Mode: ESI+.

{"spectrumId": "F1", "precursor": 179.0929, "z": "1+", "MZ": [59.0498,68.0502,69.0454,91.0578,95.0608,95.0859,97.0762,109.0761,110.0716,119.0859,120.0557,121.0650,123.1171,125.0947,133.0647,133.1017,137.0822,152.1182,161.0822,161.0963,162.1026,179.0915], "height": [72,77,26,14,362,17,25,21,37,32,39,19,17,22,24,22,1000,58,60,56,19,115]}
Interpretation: Composition C8H11N4O+; not identified further. RT 0.3 min.
Peak formulas, by exact mass: 59.0498 C3H7O+; 68.0502 C4H6N+; 95.0608 C5H7N2+ (C3H4N2O lost); 137.0822 C6H9N4+ (C2H2O lost); 161.0822 C8H9N4+ (H2O lost); 179.0915 C8H11N4O+ precursor

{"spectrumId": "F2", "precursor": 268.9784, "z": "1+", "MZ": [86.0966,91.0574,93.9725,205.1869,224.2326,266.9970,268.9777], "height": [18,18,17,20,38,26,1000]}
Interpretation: No confident match or formula. RT 0.4 min.

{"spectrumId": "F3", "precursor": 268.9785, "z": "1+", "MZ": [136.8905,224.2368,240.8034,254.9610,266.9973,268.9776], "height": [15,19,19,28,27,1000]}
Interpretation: Unknown. RT 0.5 min.

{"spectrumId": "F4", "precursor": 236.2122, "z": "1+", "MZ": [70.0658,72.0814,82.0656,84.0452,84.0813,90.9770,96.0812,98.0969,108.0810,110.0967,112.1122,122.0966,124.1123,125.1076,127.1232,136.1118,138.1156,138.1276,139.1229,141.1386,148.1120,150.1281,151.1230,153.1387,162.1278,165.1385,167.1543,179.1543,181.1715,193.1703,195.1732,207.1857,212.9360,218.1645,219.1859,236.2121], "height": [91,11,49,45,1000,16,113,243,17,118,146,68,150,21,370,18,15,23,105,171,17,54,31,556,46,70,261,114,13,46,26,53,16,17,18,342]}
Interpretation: Likely formula C14H25N3 ([M+H]+, ion C14H26N3+). RT 0.8 min.
Peak formulas, by exact mass: 70.0658 C4H8N+; 82.0656 C5H8N+; 84.0813 C5H10N+; 96.0812 C6H10N+; 98.0969 C6H12N+; 110.0967 C7H12N+; 112.1122 C7H14N+; 122.0966 C8H12N+; 124.1123 C8H14N+; 127.1232 C7H15N2+; 139.1229 C8H15N2+ (C6H11N lost); 141.1386 C8H17N2+ (C6H9N lost); 150.1281 C10H16N+ (C4H10N2 lost); 153.1387 C9H17N2+ (C5H9N lost); 162.1278 C11H16N+ (C3H10N2 lost); 165.1385 C10H17N2+ (C4H9N lost); 167.1543 C10H19N2+ (C4H7N lost); 179.1543 C11H19N2+ (C3H7N lost); 193.1703 C12H21N2+ (C2H5N lost); 207.1857 C13H23N2+ (CH3N lost); 236.2121 C14H26N3+ precursor

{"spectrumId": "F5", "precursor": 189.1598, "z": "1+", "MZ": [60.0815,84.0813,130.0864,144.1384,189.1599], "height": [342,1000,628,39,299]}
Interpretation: Composition C9H21N2O2+; not identified further. Class: Carboxylic acids and derivatives. RT 0.9 min.
Peak formulas, by exact mass: 60.0815 C3H10N+; 84.0813 C5H10N+; 130.0864 C6H12NO2+ (C3H9N lost); 189.1599 C9H21N2O2+ precursor

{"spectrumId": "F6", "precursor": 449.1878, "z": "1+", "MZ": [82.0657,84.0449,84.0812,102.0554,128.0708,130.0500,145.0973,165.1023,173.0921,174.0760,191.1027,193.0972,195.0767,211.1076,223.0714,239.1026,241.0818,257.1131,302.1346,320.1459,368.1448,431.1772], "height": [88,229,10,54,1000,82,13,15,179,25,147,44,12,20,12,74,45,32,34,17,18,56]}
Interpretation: Likely formula C17H28N4O10 ([M+H]+, ion C17H29N4O10+). Class: Carboxylic acids and derivatives. RT 0.9 min.
Chance of each structure for C17H28N4O10 [M+H]+: NC(CCCC(NC(=O)CCC(NC(=O)C(N)CCC(=O)O)C(=O)O)C(=O)O)C(=O)O (in silico) 11%; NC(CCCC(NC(=O)CCC(NC(=O)CCC(N)C(=O)O)C(=O)O)C(=O)O)C(=O)O (in silico) 7%; not listed 82%
Peak formulas, by exact mass: 82.0657 C5H8N+; 84.0449 C4H6NO+; 102.0554 C4H8NO2+; 128.0708 C6H10NO2+; 130.0500 C5H8NO3+; 173.0921 C7H13N2O3+; 191.1027 C7H15N2O4+; 193.0972 C10H13N2O2+; 239.1026 C11H15N2O4+; 241.0818 C10H13N2O5+; 431.1772 C17H27N4O9+ (H2O lost)

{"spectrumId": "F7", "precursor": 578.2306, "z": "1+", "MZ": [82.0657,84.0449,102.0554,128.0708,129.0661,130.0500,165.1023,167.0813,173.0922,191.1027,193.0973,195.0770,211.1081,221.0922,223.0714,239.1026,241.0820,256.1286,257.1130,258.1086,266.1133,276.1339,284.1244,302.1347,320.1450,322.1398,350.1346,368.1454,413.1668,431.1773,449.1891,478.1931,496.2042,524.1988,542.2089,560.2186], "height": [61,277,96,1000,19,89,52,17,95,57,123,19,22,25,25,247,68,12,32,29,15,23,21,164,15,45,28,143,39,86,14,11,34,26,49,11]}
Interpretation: Likely formula C22H35N5O13 ([M+H]+, ion C22H36N5O13+). Class: Carboxylic acids and derivatives. RT 0.9 min.
Chance of each structure for C22H35N5O13 [M+H]+: NC(CCC(=O)NC(CCCC(NC(=O)CCC(NC(=O)CCC(N)C(=O)O)C(=O)O)C(=O)O)C(=O)O)C(=O)O (in silico) 11%; NC(CCCC(NC(=O)CCC(NC(=O)CCC(NC(=O)CCC(N)C(=O)O)C(=O)O)C(=O)O)C(=O)O)C(=O)O (in silico) 5%; not listed 84%
Peak formulas, by exact mass: 82.0657 C5H8N+; 84.0449 C4H6NO+; 102.0554 C4H8NO2+; 128.0708 C6H10NO2+; 130.0500 C5H8NO3+; 165.1023 C9H13N2O+; 173.0922 C7H13N2O3+; 191.1027 C7H15N2O4+; 193.0973 C10H13N2O2+; 239.1026 C11H15N2O4+; 241.0820 C10H13N2O5+; 302.1347 C12H20N3O6+; 322.1398 C15H20N3O5+; 368.1454 C16H22N3O7+; 542.2089 C22H32N5O11+ (2 H2O lost)

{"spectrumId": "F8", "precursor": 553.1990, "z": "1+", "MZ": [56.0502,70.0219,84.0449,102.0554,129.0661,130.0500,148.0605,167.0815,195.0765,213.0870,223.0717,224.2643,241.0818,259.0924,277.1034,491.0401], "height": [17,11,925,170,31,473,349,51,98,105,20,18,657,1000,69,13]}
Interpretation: Composition C20H33N4O14+; not identified further. Class: Carboxylic acids and derivatives. RT 1.0 min.
Peak formulas, by exact mass: 84.0449 C4H6NO+; 102.0554 C4H8NO2+; 130.0500 C5H8NO3+; 148.0605 C5H10NO4+; 167.0815 C8H11N2O2+; 195.0765 C9H11N2O3+; 213.0870 C9H13N2O4+; 241.0818 C10H13N2O5+; 259.0924 C10H15N2O6+; 277.1034 C10H17N2O7+

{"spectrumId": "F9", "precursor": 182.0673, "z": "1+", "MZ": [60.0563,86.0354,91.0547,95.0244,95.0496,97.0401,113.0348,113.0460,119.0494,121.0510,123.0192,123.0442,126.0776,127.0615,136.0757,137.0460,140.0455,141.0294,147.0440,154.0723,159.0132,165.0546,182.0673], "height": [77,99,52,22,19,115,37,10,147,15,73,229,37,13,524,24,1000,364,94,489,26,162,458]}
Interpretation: Composition C6H8N5O2+; not identified further. RT 1.0 min.
Chance of each structure for C6H7N5O2 [M+H]+: 2-amino-4a,5,7,8-tetrahydropteridine-4,6-dione, NC1=NC(=O)C2NC(=O)CNC2=N1 26%; Nc1nc(=O)c2c(c(=O)[nH]1)NCN2 25%; not listed 49%
Peak formulas, by exact mass: 97.0401 C4H5N2O+ (C2H3N3O lost); 123.0192 C5H3N2O2+ (CH5N3 lost); 140.0455 C5H6N3O2+ (CH2N2 lost); 154.0723 C5H8N5O+ (CO lost); 182.0673 C6H8N5O2+ precursor

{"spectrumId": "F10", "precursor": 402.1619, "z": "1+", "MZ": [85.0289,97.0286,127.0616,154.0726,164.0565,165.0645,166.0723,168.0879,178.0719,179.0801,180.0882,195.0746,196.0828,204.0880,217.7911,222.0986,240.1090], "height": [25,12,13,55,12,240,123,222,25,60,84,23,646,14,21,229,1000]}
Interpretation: Likely formula C15H23N5O8 ([M+H]+, ion C15H24N5O8+). Class: Pteridines and derivatives. RT 1.0 min.
Chance of each structure for C15H23N5O8 [M+H]+: CC(OC1OC(CO)C(O)C(O)C1O)C(O)C1=Nc2c(nc(N)[nH]c2=O)NC1 (in silico) 17%; not listed 83%
Peak formulas, by exact mass: 154.0726 C5H8N5O+; 165.0645 C6H7N5O+•; 180.0882 C7H10N5O+; 222.0986 C9H12N5O2+; 240.1090 C9H14N5O3+

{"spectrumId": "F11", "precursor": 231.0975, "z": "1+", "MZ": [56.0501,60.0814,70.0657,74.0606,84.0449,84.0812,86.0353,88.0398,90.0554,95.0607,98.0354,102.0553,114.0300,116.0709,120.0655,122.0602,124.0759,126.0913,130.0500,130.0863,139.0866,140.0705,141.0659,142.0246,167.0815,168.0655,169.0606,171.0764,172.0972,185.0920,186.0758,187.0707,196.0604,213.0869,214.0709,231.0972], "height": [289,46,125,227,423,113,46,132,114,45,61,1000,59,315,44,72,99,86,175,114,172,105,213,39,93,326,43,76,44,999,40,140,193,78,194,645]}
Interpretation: Composition C9H15N2O5+; not identified further. Class: Carboxylic acids and derivatives. RT 1.0 min.
Peak formulas, by exact mass: 56.0501 C3H6N+; 60.0814 C3H10N+; 70.0657 C4H8N+; 74.0606 C3H8NO+; 84.0449 C4H6NO+; 84.0812 C5H10N+; 88.0398 C3H6NO2+; 90.0554 C3H8NO2+; 95.0607 C5H7N2+; 102.0553 C4H8NO2+; 116.0709 C5H10NO2+; 120.0655 C4H10NO3+; 122.0602 C7H8NO+; 124.0759 C7H10NO+; 126.0913 C7H12NO+; 130.0500 C5H8NO3+; 130.0863 C6H12NO2+; 139.0866 C7H11N2O+ (C2H4O4 lost); 140.0705 C7H10NO2+ (C2H5NO3 lost); 141.0659 C6H9N2O2+ (C3H6O3 lost); 167.0815 C8H11N2O2+ (CH2O2 + H2O lost); 168.0655 C8H10NO3+ (CH5NO2 lost); 169.0606 C7H9N2O3+ (C2H6O2 lost); 171.0764 C7H11N2O3+ (C2H4O2 lost); 172.0972 C8H14NO3+ (CHNO2 lost); 185.0920 C8H13N2O3+ (CH2O2 lost); 186.0758 C8H12NO4+ (CH3NO lost); 187.0707 C7H11N2O4+ (C2H4O lost); 196.0604 C9H10NO4+ (H2O + NH3 lost); 213.0869 C9H13N2O4+ (H2O lost); 214.0709 C9H12NO5+ (NH3 lost); 231.0972 C9H15N2O5+ precursor

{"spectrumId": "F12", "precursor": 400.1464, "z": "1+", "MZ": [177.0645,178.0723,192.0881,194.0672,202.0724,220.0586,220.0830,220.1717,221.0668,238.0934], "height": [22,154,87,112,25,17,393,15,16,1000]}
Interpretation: Likely formula C15H21N5O8 ([M+H]+, ion C15H22N5O8+). RT 1.1 min.
Chance of each structure for C15H21N5O8 [M+H]+: biopterin-a-glucoside, CC(OC1OC(CO)C(O)C(O)C1O)C(O)c1cnc2nc(N)[nH]c(=O)c2n1 13%; not listed 87%
Peak formulas, by exact mass: 192.0881 C8H10N5O+; 220.0830 C9H10N5O2+; 238.0934 C9H12N5O3+

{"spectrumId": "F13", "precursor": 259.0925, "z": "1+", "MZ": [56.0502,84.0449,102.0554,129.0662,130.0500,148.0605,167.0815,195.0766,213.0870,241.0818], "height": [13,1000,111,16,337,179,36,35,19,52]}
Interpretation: Composition C10H15N2O6+; not identified further. Class: Carboxylic acids and derivatives. RT 1.1 min.
Peak formulas, by exact mass: 84.0449 C4H6NO+; 102.0554 C4H8NO2+; 130.0500 C5H8NO3+; 148.0605 C5H10NO4+; 241.0818 C10H13N2O5+ (H2O lost)

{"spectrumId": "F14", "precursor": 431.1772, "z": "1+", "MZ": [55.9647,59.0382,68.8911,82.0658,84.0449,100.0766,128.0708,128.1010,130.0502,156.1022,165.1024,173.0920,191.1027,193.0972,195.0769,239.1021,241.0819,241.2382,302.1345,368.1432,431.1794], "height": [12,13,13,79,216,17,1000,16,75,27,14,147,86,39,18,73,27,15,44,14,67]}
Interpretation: Composition C17H27N4O9+; not identified further. This ion alone may not settle the call. RT 1.1 min.
Peak formulas, by exact mass: 82.0658 C5H8N+; 84.0449 C4H6NO+; 128.0708 C6H10NO2+; 130.0502 C5H8NO3+; 173.0920 C7H13N2O3+; 191.1027 C7H15N2O4+; 239.1021 C11H15N2O4+; 302.1345 C12H20N3O6+; 431.1794 C17H27N4O9+ precursor

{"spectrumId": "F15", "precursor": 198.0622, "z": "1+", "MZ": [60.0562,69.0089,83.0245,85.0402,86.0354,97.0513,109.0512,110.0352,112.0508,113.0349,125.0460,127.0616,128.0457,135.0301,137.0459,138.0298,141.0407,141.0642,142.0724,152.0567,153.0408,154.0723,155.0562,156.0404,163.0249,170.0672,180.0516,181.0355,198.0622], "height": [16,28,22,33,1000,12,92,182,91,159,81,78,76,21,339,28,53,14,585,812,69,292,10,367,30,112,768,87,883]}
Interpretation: Likely formula C6H7N5O3 ([M+H]+, ion C6H8N5O3+). RT 1.2 min.
Chance of each structure for C6H7N5O3 [M+H]+: CN1C(=O)NC2=NNC=NC2(O)C1=O 10%; Nc1nc(=O)c2c([nH]1)NC(O)C(=O)N2 (in silico) 7%; NC1=NC2=NCC(=O)NC2(O)C(=O)N1 (in silico) 5%; not listed 78%
Peak formulas, by exact mass: 109.0512 C4H5N4+ (C2H3NO3 lost); 110.0352 C4H4N3O+ (C2H4N2O2 lost); 112.0508 C4H6N3O+ (C2H2N2O2 lost); 113.0349 C4H5N2O2+ (C2H3N3O lost); 125.0460 C4H5N4O+ (C2H3NO2 lost); 127.0616 C4H7N4O+ (C2HNO2 lost); 128.0457 C4H6N3O2+ (C2H2N2O lost); 137.0459 C5H5N4O+ (CH3NO2 lost); 141.0407 C4H5N4O2+ (C2H3NO lost); 152.0567 C5H6N5O+ (CH2O2 lost); 153.0408 C5H5N4O2+ (CH3NO lost); 154.0723 C5H8N5O+ (CO2 lost); 156.0404 C5H6N3O3+ (CH2N2 lost); 170.0672 C5H8N5O2+ (CO lost); 180.0516 C6H6N5O2+ (H2O lost); 181.0355 C6H5N4O3+ (NH3 lost); 198.0622 C6H8N5O3+ precursor

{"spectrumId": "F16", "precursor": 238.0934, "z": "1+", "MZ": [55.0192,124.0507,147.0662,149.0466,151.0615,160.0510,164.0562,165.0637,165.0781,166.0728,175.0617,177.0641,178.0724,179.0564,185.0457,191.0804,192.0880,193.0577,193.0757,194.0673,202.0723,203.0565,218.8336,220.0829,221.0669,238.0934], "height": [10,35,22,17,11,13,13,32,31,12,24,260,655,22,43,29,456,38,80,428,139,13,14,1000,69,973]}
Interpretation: [M+H]+, C9H11N5O3, CC(O)C(O)c1cnc2[nH]c(N)nc(=O)c2n1, Biopterin [level 2] No standard was run, so an isomer is possible. Co-elutes with F12, which gives this ion as a fragment: possibly formed in the source. RT 1.2 min.
Peak formulas, by exact mass: 124.0507 C5H6N3O+; 147.0662 C7H7N4+ (C2H5NO3 lost); 149.0466 C6H5N4O+ (C3H7NO2 lost); 151.0615 C6H7N4O+ (C3H5NO2 lost); 160.0510 C8H6N3O+ (CH6N2O2 lost); 164.0562 C6H6N5O+ (*c1cnc2[nH]c(N)nc(=O)c2n1); 165.0781 C7H9N4O+ (C2H3NO2 lost); 166.0728 C6H8N5O+ (C3H4O2 lost); 175.0617 C8H7N4O+ (CH5NO2 lost); 177.0641 C7H7N5O+•; 178.0724 C7H8N5O+ (C2H4O2 lost); 179.0564 C7H7N4O2+ (C2H5NO lost); 185.0457 C9H5N4O+ (2 H2O + NH3 lost); 192.0880 C8H10N5O+ (CH2O2 lost); 194.0673 C7H8N5O2+ (C2H4O lost); 202.0723 C9H8N5O+ (2 H2O lost); 203.0565 C9H7N4O2+ (H2O + NH3 lost); 220.0829 C9H10N5O2+ (H2O lost); 221.0669 C9H9N4O3+ (NH3 lost); 238.0934 C9H12N5O3+ precursor

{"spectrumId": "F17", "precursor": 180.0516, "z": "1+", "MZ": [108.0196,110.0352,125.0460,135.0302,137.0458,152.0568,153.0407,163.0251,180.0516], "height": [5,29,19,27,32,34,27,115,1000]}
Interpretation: Composition C6H6N5O2+; not identified further. RT 1.2 min.
Peak formulas, by exact mass: 108.0196 C4H2N3O+ (C2H4N2O lost); 110.0352 C4H4N3O+ (C2H2N2O lost); 125.0460 C4H5N4O+ (C2HNO lost); 135.0302 C5H3N4O+ (CH3NO lost); 137.0458 C5H5N4O+ (HNCO lost); 152.0568 C5H6N5O+ (CO lost); 153.0407 C5H5N4O2+ (HCN lost); 180.0516 C6H6N5O2+ precursor

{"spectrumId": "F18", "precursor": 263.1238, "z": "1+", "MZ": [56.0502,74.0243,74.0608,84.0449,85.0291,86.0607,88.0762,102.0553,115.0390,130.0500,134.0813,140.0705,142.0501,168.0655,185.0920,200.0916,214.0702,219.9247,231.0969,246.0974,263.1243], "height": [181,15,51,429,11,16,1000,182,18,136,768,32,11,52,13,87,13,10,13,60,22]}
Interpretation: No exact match. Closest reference: gamma-Glutamylleucine, CC(C)CC(NC(=O)CCC(N)C(=O)O)C(=O)O ([M+H]+ 261.1445), shifted by +1.9793 (+O -CH2). (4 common, 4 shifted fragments) Formula C10H18N2O6, [M+H]+. Treat the relationship as a lead only. RT 1.2 min.
Peak formulas, by exact mass: 56.0502 C3H6N+; 84.0449 C4H6NO+; 86.0607 C4H8NO+; 88.0762 C4H10NO+; 102.0553 C4H8NO2+; 130.0500 C5H8NO3+; 134.0813 C5H12NO3+; 142.0501 C6H8NO3+; 200.0916 C9H14NO4+ (CH5NO2 lost); 246.0974 C10H16NO6+ (NH3 lost); 263.1243 C10H19N2O6+ precursor

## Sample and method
Sample origin: Synechococcus elongatus PCC 7942
Instrument: Q Exactive HF
Study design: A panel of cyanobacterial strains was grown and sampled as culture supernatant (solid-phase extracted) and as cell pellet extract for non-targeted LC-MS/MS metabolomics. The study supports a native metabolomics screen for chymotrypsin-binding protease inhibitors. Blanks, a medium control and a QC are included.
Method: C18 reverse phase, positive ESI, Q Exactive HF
Extract: methanol-water (4:1)
Material: cell pellet
Title: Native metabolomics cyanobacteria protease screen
